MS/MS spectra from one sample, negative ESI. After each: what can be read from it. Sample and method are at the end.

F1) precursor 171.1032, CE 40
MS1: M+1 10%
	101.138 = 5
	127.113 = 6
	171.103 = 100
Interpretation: Ion formula C9H15O3-; adduct and structure open. RT 682 s.

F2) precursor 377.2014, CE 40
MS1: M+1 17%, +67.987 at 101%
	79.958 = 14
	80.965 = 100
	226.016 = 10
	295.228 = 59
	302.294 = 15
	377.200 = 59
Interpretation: Main product ions: 295.228 C18H31O3-, 80.965 HO3S-. Ion formula C18H33O6S-; adduct and structure open. RT 708 s.

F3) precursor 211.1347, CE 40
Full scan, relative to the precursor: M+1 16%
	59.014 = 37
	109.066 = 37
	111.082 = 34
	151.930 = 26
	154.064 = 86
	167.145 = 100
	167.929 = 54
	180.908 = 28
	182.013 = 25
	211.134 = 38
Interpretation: C12H19O3-; most likely C12H20O3 as [M-H]-. No structure assigned. RT 733 s.
Candidates for C12H20O3 [M-H]-, with the chance of each: 8% 3,3-dibutyloxolane-2,5-dione, CCCCC1(CCCC)CC(=O)OC1=O; 6% 3,4-ditert-butyloxolane-2,5-dione, CC(C)(C)C1C(=O)OC(=O)C1C(C)(C)C; 5% 3,3-bis(2-methylpropyl)oxolane-2,5-dione, CC(C)CC1(CC(C)C)CC(=O)OC1=O; 81% none of these

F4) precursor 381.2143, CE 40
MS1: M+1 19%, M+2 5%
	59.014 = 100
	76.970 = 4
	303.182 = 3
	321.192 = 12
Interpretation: Formula only (level 4): ion C17H33O9-; adduct uncertain. RT 758 s.

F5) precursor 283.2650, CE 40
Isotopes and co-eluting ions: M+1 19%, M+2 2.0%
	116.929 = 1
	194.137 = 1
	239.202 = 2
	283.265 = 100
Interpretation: Ion formula C18H35O2-; adduct and structure open. RT 758 s.

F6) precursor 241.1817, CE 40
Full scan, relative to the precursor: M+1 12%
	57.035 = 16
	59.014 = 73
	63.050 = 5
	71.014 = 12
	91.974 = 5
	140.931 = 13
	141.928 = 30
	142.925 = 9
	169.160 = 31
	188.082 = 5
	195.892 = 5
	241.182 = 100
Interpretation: Assigned ions: 169.160 C11H21O-, 59.014 C2H3O2-. C14H25O3-; most likely C14H26O3 as [M-H]-. No structure assigned. RT 780 s.
Candidates for C14H26O3 [M-H]-, with the chance of each: 48% 5-oxotetradecanoic acid, CCCCCCCCCC(=O)CCCC(=O)O; 9% 4,8-dimethyl-7-oxododecanoic acid, CCCCC(C)C(=O)CCC(C)CCC(=O)O; 43% none of these

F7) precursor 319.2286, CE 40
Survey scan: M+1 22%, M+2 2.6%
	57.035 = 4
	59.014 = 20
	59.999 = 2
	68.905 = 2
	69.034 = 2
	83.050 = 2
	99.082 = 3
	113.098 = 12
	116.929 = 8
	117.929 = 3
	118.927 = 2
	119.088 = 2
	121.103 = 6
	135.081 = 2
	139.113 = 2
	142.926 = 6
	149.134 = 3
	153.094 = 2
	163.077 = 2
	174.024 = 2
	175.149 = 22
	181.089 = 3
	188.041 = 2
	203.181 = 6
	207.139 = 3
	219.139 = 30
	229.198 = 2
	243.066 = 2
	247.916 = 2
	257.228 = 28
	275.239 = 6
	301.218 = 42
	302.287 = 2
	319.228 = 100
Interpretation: Main product ions: 301.218 C20H29O2-, 257.228 C19H29-, 219.139 C14H19O2-, 175.149 C13H19-, 113.098 C7H13O-, 59.014 C2H3O2-. Ion formula C20H31O3-; adduct and structure open. Class: Fatty Acyls. RT 805 s.

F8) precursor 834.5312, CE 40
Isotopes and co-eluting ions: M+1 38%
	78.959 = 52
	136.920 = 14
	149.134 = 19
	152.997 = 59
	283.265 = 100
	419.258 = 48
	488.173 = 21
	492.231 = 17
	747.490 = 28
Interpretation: Fragments: 283.265 C18H35O2-, 152.997 C3H6O5P-. C46H77NO10P-; most likely C46H78NO10P as [M-H]-. No structure assigned. RT 815 s.

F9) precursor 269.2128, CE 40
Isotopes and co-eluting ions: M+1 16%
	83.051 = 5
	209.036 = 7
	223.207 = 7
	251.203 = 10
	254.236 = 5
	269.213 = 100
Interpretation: Fragment formulas: 251.203 C16H27O2-, 223.207 C15H27O-, 83.051 C5H7O-. Ion formula C16H29O3-; adduct and structure open. Class: Fatty Acyls. RT 821 s.

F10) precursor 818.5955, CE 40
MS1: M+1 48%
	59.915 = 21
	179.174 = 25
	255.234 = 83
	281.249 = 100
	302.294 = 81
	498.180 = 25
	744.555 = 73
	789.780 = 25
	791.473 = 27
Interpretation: Assigned ions: 281.249 C18H33O2-, 255.234 C16H31O2-. Lipid: PC 16:0_18:1 (C42H82NO8P, [M+CH3COO]-). RT 822 s.

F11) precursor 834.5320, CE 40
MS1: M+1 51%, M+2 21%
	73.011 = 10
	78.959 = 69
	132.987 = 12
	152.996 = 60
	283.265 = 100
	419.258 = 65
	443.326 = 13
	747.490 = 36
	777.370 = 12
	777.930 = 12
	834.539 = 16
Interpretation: Fragments: 419.258 C21H40O6P-, 283.265 C18H35O2-, 152.996 C3H6O5P-, 78.959 O3P-. C46H77NO10P-; most likely C46H78NO10P as [M-H]-. No structure assigned. RT 826 s.

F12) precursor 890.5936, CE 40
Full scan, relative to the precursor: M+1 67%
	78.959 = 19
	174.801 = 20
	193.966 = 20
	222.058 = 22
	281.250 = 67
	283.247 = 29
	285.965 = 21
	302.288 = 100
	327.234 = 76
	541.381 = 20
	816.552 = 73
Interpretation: Peaks explained: 327.234 C22H31O2-, 281.250 C18H33O2-, 78.959 O3P-. phosphatidylcholine; PC 18:1_22:6; C48H82NO8P; [M+CH3COO]-. RT 826 s.

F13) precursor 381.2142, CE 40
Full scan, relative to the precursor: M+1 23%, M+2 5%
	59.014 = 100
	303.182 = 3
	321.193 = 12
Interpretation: Fragments: 321.193 C15H29O7-, 59.014 C2H3O2-. Formula only (level 4): ion C17H33O9-; adduct uncertain. RT 831 s.

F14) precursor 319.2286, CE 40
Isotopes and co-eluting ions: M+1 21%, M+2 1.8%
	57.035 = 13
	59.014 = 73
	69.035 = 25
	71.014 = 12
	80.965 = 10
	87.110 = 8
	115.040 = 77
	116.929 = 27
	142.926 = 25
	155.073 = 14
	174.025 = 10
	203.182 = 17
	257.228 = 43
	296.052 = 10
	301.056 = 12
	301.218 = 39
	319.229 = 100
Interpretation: Marker ions: 59.014 acetate or sugar cross-ring ion. Level 3: C20H32O3 | [M-H]- | FA 20:4;O or isomer. (fatty acid). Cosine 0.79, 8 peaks. RT 833 s.

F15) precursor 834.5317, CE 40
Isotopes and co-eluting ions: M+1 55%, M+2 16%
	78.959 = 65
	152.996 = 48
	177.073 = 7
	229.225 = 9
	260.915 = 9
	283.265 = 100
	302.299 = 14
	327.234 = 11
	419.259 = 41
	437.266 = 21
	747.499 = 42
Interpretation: [M-H]- of PS 18:0_22:6, C46H78NO10P (rule-based lipid annotation). Chain lengths come from the fragments; sn-positions and double-bond positions are open. RT 836 s.

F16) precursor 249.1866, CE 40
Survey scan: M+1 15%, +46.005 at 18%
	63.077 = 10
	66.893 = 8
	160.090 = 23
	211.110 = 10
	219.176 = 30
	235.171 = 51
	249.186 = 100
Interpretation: C16H25O2-; most likely C16H26O2 as [M-H]-. No structure assigned. RT 839 s.
Candidates for C16H26O2 [M-H]-, with the chance of each: 23% 2,6-ditert-butyl-4-(methoxymethyl)phenol, COCc1cc(C(C)(C)C)c(O)c(C(C)(C)C)c1; 6% 4-(methoxymethyl)-2,6-bis(2-methylpropyl)phenol, COCc1cc(CC(C)C)c(O)c(CC(C)C)c1; 6% Cc1cc(C(C)(C)CC(C)(C)C)cc(CO)c1O; 4% 2,6-di(butan-2-yl)-4-(methoxymethyl)phenol, CCC(C)c1cc(COC)cc(C(C)CC)c1O; 61% none of these

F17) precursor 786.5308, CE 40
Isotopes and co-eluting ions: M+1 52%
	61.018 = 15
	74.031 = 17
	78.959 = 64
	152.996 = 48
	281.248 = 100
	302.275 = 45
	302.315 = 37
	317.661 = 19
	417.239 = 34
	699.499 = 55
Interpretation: Main product ions: 699.499 C39H72O8P-, 152.996 C3H6O5P-, 78.959 O3P-. phosphatidylserine; PS 18:1_18:1; C42H78NO10P; [M-H]-. RT 840 s.

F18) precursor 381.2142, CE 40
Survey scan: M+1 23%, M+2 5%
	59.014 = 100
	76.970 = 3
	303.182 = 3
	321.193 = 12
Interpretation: Fragments: 321.193 C15H29O7-, 59.014 C2H3O2-. Level 4: C17H33O9-. RT 842 s.

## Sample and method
Sample origin: Mus musculus
Acquired on: Thermo Q Exactive HF hybrid Orbitrap
Strain: C57 (wild-type control for Shank3b)
Material: anterior cingulate cortex
Genotype: wild type
Sample: sample source: Anterior Cingulate Cortex; chromatography: Reversed phase; Thermo Hypersil GOLD aQ (100 x 2.1mm,1.9um); treatment: WT
Title: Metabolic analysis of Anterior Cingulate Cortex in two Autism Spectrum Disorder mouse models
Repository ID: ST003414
